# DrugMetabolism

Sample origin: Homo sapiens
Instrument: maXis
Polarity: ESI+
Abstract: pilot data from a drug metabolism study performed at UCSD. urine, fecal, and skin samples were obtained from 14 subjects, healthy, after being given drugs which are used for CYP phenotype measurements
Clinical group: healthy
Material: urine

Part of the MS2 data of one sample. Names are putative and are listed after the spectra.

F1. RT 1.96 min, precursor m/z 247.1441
120.076,5
144.075,6
144.095,4
146.059,25 = C9H8NO+
188.071,100 = C11H10NO2+ loss of C3H9N
189.071,10
247.141,45 = C14H19N2O2+ (precursor)
F2. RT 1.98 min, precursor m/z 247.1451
105.031,4
118.060,6
119.068,4
130.068,10
146.060,19 = C9H8NO+
188.069,100 = C11H10NO2+ loss of C3H9N
189.079,4
229.117,5
247.145,30 = C14H19N2O2+ (precursor)
F3. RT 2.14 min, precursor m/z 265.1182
84.042,6
91.050,5 = C2H7N2O2+
101.069,5 = C4H9N2O+
129.065,18 = C5H9N2O2+
130.048,100 = C5H8NO3+ (*C(CCC(N)=O)C(=O)O)
131.052,7
136.074,14 = C8H10NO+ (*NC(=O)Cc1ccccc1)
147.075,22 = C5H11N2O3+ (*NC(CCC(N)=O)C(=O)O)
248.090,7 = C13H14NO4+ loss of NH3
265.119,21 = C13H17N2O4+ (precursor)
F4. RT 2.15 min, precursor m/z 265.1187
84.041,5
91.050,3 = C2H7N2O2+
129.064,13 = C5H9N2O2+
130.048,100 = C5H8NO3+ (*C(CCC(N)=O)C(=O)O)
131.051,7
136.073,14
147.075,16 = C5H11N2O3+ (*NC(CCC(N)=O)C(=O)O)
247.109,5 = C13H15N2O3+ loss of H2O
248.093,7 = C13H14NO4+ loss of NH3
265.118,16 = C13H17N2O4+ (precursor)
F5. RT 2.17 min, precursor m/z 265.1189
84.040,7
91.051,5 = C2H7N2O2+
129.064,15 = C5H9N2O2+
130.048,100 = C5H8NO3+ (*C(CCC(N)=O)C(=O)O)
131.051,7
136.074,13 = C8H10NO+ (*NC(=O)Cc1ccccc1)
147.076,14 = C5H11N2O3+ (*NC(CCC(N)=O)C(=O)O)
247.108,6 = C13H15N2O3+ loss of H2O
248.092,8 = C13H14NO4+ loss of NH3
265.118,17 = C13H17N2O4+ (precursor)
F6. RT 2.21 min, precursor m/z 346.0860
135.053,23
150.052,3 = C3H8N3O4+
181.071,5
198.082,2
212.037,24 = C9H10NO3S+
213.038,2
312.101,5
313.108,10
314.110,3
346.087,100 = C16H16N3O4S+ (precursor)
F7. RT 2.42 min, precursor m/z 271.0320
108.042,10
116.023,3
156.010,100 = C6H6NO2S+ (*S(=O)(=O)c1ccc(N)cc1)
157.010,5
271.032,54 = C9H11N4O2S2+ (precursor)
F8. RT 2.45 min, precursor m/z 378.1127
149.069,20 = C8H9N2O+
150.050,7 = C3H8N3O4+
168.064,19 = C8H10NO3+
179.024,5
183.088,15
200.096,19
212.037,19 = C9H10NO3S+
230.048,100 = C9H12NO4S+
232.050,6
378.116,5
F9. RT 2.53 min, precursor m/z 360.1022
149.070,23 = C8H9N2O+ (*c1nc2cc(OC)ccc2[nH]1)
150.054,3 = C8H8NO2+
150.072,2
180.034,4
180.066,2 = C9H10NO3+ (*Cc1ncc(C(=O)O)c(OC)c1C)
181.072,4
212.037,17 = C9H10NO3S+ (*SCc1ncc(C(=O)O)c(OC)c1C)
327.122,12
328.124,2
360.102,100 = C17H18N3O4S+ (precursor)
F10. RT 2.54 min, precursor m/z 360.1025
149.070,26 = C8H9N2O+
150.054,3 = C8H8NO2+
150.070,3
180.035,3
180.066,2 = C9H10NO3+
181.073,6
198.075,3
212.037,22 = C9H10NO3S+
327.123,13
360.102,100 = C17H18N3O4S+ (precursor)
F11. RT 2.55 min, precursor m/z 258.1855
128.102,2
133.064,4 = C9H9O+
145.060,2
157.063,7 = C11H9O+
185.098,1
199.112,22 = C14H15O+ loss of C3H9N
201.128,14 = C14H17O+ loss of C3H7N
205.090,1
240.130,1
258.186,100 = C17H24NO+ (precursor)
F12. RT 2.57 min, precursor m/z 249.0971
111.009,5 = C5H3O3+
115.034,5
139.002,43
157.013,27
157.048,100 = C7H9O4+ loss of C3H8O3
158.047,7
185.044,68 = C8H9O5+ loss of C2H8O2
186.047,8
203.054,23 = C8H11O6+ loss of C2H6O
203.101,4

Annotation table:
F1 (247.1441): Composition C14H19N2O2+; not identified further. Class: Carboxylic acids and derivatives.
F2 (247.1451): Composition C14H19N2O2+; not identified further. (p = 0.99)
F3 (265.1182): Level 2: Phenylacetylglutamine | C13H16N2O4 | [M+H]+ | NC(=O)CCC(NC(=O)Cc1ccccc1)C(=O)O
F4 (265.1187): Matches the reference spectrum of Phenylacetylglutamine. Formula C13H16N2O4, ion [M+H]+, structure NC(=O)CCC(NC(=O)Cc1ccccc1)C(=O)O.
F5 (265.1189): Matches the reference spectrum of Phenylacetylglutamine. Formula C13H16N2O4, ion [M+H]+, structure C(=O)(O)C(CCC(N)=O)NC(=O)Cc1ccccc1. Isomers are not excluded.
F6 (346.0860): Ion C16H16N3O4S+, likely [M+H]+ of C16H15N3O4S; structure open. (p = 0.94).
Chance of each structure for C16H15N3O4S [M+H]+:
COc1c(C(=O)O)cnc(CSc2nc3ccc(O)cc3[nH]2)c1C (in silico) 19%
something else 81%
F7 (271.0320): Neutral formula C9H10N4O2S2 ([M+H]+); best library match sulfamethizole, SMILES Cc1nnc(NS(=O)(=O)c2ccc(N)cc2)s1.
F8 (378.1127): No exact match. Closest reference: 5-hydroxyomeprazole, COc1ccc2[nH]c(S(=O)Cc3ncc(CO)c(OC)c3C)nc2c1 ([M+H]+ 362.1169), shifted by +15.9949 (+O). So [M+H]+ of C17H19N3O5S. Probably an extra oxygen (hydroxylated or oxidized form); the site is not known. The scaffold is a hypothesis.
F9 (360.1022): [M+H]+ of Omeprazole sulfide 5-carboxylic acid (C17H17N3O4S); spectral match. COc1ccc2[nH]c(SCc3ncc(C(=O)O)c(OC)c3C)nc2c1
F10 (360.1025): Level 3: C17H17N3O4S | [M+H]+ | Omeprazole sulfide 5-carboxylic acid or isomer | C(=O)(O)c1cnc(CSc2nc3cc(OC)ccc3[nH]2)c(C)c1OC
F11 (258.1855): Composition C17H24NO+; not identified further. (p = 1.00)
F12 (249.0971): Ion C10H17O7+, likely [M+H]+ of C10H16O7; structure open.
Chance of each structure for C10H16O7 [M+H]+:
CCOC(=O)CC(O)(CC(=O)OCC)C(=O)O 24%
5-ethoxy-3-ethoxycarbonyl-3-hydroxy-5-oxopentanoic acid, CCOC(=O)CC(O)(CC(=O)O)C(=O)OCC 13%
2-ethoxy-2-(2-ethoxy-2-oxoethyl)butanedioic acid, CCOC(=O)CC(CC(=O)O)(OCC)C(=O)O 4%
something else 59%
